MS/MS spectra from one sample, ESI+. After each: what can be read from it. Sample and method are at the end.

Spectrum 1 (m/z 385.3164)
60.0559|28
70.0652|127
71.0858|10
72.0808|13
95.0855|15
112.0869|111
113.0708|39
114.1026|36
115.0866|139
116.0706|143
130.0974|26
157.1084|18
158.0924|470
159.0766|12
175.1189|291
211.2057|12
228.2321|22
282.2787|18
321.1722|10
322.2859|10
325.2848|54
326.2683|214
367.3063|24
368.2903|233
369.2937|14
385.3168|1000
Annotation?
Main product ions: 368.2903 C20H38N3O3+, 175.1189 C6H15N4O2+, 158.0924 C6H12N3O2+. Likely formula C20H40N4O3 ([M+H]+, ion C20H41N4O3+). Likely class: Carboxylic acids and derivatives. Elutes at 5.7 min.
Ranked candidates for C20H40N4O3 [M+H]+: 0.21 C14:0 N-Acyl Arginine, CCCCCCCCCCCCCC(=O)NC(CCCN=C(N)N)C(=O)O | 0.79 not listed

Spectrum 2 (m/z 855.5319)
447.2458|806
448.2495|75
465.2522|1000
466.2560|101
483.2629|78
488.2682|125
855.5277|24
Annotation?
No annotation. Elutes at 5.6 min.

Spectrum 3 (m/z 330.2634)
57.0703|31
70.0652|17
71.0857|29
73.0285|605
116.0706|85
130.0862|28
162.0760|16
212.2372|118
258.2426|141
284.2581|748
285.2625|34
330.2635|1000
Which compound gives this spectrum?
Peaks explained: 284.2581 C17H34NO2+, 258.2426 C15H32NO2+, 212.2372 C14H30N+, 116.0706 C5H10NO2+, 73.0285 C3H5O2+, 57.0703 C4H9+. The ion is C18H36NO4+. Likely class: Carboxylic acids and derivatives. Elutes at 5.7 min.

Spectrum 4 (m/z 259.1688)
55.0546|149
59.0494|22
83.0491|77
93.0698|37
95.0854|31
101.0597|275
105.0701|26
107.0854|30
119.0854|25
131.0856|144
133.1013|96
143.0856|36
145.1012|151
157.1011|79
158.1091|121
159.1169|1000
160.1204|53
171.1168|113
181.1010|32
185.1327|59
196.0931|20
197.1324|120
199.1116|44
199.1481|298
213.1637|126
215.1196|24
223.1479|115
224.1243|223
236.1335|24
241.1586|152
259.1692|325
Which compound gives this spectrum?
Peaks explained: 199.1481 C15H19+, 159.1169 C12H15+. The ion is C17H23O2+. Elutes at 5.7 min.

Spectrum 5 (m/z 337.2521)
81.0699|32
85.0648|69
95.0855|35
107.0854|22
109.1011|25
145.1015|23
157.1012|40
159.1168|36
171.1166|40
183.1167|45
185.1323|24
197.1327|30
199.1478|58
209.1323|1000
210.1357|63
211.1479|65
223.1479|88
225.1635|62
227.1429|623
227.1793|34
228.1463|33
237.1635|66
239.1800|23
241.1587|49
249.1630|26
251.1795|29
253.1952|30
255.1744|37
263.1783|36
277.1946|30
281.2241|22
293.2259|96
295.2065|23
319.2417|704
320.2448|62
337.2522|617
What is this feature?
Main product ions: 319.2417 C24H31+, 209.1323 C16H17+. Best ion formula, uncertain: C24H33O+. Elutes at 5.6 min.

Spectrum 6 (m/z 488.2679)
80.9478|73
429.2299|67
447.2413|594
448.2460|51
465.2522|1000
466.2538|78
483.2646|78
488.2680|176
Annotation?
Unknown. Elutes at 5.8 min.

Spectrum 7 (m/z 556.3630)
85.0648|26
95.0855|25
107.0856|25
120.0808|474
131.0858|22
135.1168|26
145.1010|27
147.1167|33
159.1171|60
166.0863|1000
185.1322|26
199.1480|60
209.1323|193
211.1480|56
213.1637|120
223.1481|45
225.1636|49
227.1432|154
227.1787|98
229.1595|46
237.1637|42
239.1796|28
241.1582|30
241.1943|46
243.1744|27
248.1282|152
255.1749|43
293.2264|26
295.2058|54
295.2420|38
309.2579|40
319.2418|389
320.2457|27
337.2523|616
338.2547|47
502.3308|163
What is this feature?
Fragment formulas: 502.3308 C33H44NO3+, 337.2523 C24H33O+, 319.2418 C24H31+, 209.1323 C16H17+, 166.0863 C9H12NO2+, 120.0808 C8H10N+. Putatively Phe-CA (C33H49NO6, [M+H]+): CC(CCC(=O)NC(Cc1ccccc1)C(=O)O)C1CCC2C3C(O)CC4CC(O)CCC4(C)C3CC(O)C12C. Elutes at 5.9 min.

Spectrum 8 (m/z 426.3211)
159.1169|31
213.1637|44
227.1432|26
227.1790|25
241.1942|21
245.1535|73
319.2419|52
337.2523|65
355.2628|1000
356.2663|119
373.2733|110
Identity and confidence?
Peaks explained: 373.2733 C24H37O3+, 355.2628 C24H35O2+, 337.2523 C24H33O+, 227.1790 C17H23+, 213.1637 C16H21+, 159.1169 C12H15+. C24H40O5, seen as [M+NH4]+. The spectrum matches cholic acid, CC(CCC(=O)O)C1CCC2C3C(O)CC4CC(O)CCC4(C)C3CC(O)C12C (MSI level 2). Class: Lipids and lipid-like molecules / Steroids and steroid derivatives. Elutes at 5.6 min.

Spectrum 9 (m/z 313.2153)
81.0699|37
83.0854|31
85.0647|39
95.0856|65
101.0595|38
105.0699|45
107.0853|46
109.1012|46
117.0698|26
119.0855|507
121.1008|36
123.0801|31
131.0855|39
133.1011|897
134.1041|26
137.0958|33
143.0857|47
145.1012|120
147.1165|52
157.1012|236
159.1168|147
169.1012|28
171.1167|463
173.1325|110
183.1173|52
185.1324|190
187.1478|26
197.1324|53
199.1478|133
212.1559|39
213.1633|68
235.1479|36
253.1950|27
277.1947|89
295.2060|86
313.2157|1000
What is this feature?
Main product ions: 185.1324 C14H17+, 171.1167 C13H15+, 159.1168 C12H15+, 157.1012 C12H13+, 133.1011 C10H13+, 119.0855 C9H11+. Best ion formula, uncertain: C21H29O2+. Elutes at 5.7 min.

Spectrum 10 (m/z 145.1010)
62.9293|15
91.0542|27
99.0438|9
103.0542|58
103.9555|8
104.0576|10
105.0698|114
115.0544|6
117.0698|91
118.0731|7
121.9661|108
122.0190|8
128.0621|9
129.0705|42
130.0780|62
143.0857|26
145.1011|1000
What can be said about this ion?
Fragments: 117.0698 C9H9+, 105.0698 C8H9+. The ion is C11H13+. Elutes at 5.7 min.

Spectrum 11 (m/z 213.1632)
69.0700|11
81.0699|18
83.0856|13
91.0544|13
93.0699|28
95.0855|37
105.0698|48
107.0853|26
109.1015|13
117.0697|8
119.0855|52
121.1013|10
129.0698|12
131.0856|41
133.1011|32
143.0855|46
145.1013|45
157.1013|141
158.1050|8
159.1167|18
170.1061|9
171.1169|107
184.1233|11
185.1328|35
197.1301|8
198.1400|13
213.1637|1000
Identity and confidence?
Main product ions: 171.1169 C13H15+, 157.1013 C12H13+, 145.1013 C11H13+, 143.0855 C11H11+, 119.0855 C9H11+, 105.0698 C8H9+. The ion is C16H21+. Elutes at 5.6 min.

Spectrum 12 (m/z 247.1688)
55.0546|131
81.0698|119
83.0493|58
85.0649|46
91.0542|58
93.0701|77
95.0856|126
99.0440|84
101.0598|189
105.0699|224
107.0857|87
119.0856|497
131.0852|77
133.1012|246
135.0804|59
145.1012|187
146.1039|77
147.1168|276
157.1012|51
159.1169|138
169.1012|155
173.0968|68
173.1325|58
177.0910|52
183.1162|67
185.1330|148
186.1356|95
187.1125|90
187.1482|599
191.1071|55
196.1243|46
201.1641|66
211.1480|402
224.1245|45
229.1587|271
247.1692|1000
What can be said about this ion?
Peaks explained: 211.1480 C16H19+, 187.1482 C14H19+, 119.0856 C9H11+. The ion is C16H23O2+. Elutes at 5.7 min.

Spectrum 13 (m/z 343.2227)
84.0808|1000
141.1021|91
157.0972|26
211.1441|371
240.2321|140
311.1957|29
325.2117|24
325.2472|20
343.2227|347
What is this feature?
Fragments: 240.2321 C15H30NO+, 211.1441 C11H19N2O2+, 141.1021 C7H13N2O+, 84.0808 C5H10N+. Likely formula C17H30N2O5 ([M+H]+, ion C17H31N2O5+). Elutes at 5.8 min.

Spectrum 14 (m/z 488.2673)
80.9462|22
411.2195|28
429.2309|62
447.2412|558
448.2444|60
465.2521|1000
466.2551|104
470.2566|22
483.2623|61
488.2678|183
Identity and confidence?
No annotation. Elutes at 5.7 min.

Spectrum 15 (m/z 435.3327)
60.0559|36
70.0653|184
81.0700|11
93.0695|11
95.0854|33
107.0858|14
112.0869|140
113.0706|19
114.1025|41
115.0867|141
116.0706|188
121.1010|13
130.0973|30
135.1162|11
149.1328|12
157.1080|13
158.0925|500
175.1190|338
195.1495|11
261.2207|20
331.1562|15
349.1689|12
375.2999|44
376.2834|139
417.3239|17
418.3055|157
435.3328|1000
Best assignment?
Main product ions: 175.1190 C6H15N4O2+, 158.0925 C6H12N3O2+, 116.0706 C5H10NO2+, 70.0653 C4H8N+. Likely formula C24H42N4O3 ([M+H]+, ion C24H43N4O3+). Likely class: Carboxylic acids and derivatives. Elutes at 5.8 min.

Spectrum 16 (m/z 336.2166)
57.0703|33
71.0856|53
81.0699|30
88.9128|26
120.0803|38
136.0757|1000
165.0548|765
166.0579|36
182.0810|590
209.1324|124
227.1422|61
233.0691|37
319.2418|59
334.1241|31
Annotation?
Marker ions: 136.0757 tyrosine immonium, 120.0803 phenylalanine immonium. Putatively C10:0 N-Acyl Tyrosine (C19H29NO4, [M+H]+): O=C(O)C(Cc1ccc(O)cc1)NC(=O)CCCCCCCCC Isomers are not excluded. Compound class: Organic acids and derivatives > Carboxylic acids and derivatives. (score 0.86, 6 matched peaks). Elutes at 5.9 min.

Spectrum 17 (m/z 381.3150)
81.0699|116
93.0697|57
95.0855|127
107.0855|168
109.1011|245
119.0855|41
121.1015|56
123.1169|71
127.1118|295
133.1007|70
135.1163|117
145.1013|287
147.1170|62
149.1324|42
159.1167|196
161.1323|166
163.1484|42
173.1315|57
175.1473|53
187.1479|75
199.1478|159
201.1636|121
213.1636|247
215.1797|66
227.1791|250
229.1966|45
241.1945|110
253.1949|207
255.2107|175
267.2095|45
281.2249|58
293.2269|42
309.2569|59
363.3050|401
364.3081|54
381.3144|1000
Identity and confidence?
Peaks explained: 363.3050 C27H39+, 227.1791 C17H23+, 145.1013 C11H13+, 127.1118 C8H15O+. The ion is C27H41O+. Likely class: Steroids and steroid derivatives. Elutes at 5.9 min.

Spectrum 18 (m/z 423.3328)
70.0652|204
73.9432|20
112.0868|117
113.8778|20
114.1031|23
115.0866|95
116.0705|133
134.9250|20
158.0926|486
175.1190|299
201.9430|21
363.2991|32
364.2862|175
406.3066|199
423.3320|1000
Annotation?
Assigned ions: 406.3066 C23H40N3O3+, 175.1190 C6H15N4O2+, 158.0926 C6H12N3O2+, 116.0705 C5H10NO2+, 112.0868 C5H10N3+, 70.0652 C4H8N+. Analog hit: a known compound | CCCCCCCCCCCCCCCCC(=O)NC(CCCNC(=N)N)C(=O)O | [M+H]+ | delta -4.0313 | -H4. Likely C23H42N4O3, observed as [M+H]+. Most simply four fewer hydrogens (two more double bonds or rings), position undetermined. The formula is firmer than the structure. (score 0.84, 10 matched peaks). Elutes at 5.9 min.

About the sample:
Source given for the study: Mammalia
Acquired on: Q Exactive
Material: in vitro digested food
Extract: 50% methanol
Method: LC-MS/MS, Q Exactive, DDA
Dataset: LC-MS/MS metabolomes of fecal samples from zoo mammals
